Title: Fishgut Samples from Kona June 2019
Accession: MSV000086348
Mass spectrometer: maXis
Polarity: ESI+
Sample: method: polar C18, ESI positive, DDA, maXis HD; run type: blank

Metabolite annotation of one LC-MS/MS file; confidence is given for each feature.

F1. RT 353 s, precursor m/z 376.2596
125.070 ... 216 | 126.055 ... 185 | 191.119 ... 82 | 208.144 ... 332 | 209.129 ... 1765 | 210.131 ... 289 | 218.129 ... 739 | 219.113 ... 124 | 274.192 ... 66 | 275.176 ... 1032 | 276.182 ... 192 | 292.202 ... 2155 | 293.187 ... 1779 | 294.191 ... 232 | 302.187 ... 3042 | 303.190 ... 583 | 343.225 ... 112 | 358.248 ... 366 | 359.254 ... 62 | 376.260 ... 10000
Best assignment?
Composition C21H34N3O3+; not identified further. Confidence 0.94.

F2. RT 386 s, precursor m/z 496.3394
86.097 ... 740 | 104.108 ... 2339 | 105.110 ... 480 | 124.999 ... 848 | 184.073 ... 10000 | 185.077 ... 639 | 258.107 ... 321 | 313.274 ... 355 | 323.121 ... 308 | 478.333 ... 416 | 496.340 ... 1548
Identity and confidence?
Fragments are those of a lysophosphatidylcholine. Mass fits LPC 16:0, C24H50NO7P, as [M+H]+.

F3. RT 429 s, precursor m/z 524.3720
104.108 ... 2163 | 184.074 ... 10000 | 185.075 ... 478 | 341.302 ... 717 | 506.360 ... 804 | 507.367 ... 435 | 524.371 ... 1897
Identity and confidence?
Level 3: LPC 18:0 | C26H54NO7P | [M+H]+. Branching and the place of the chain on the backbone are not determined.

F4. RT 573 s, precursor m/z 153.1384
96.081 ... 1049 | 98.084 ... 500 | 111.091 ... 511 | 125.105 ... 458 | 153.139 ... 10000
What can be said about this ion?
Composition C9H17N2+; not identified further. Likely class: Azepanes. Confidence 1.00.

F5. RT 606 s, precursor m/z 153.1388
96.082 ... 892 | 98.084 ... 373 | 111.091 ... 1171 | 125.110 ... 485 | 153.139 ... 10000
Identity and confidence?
Composition C9H17N2+; not identified further. Likely class: Azepanes. Confidence 1.00.

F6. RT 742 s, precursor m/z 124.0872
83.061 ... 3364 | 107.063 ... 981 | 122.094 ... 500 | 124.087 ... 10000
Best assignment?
Composition C6H10N3+; not identified further. Confidence 1.00.
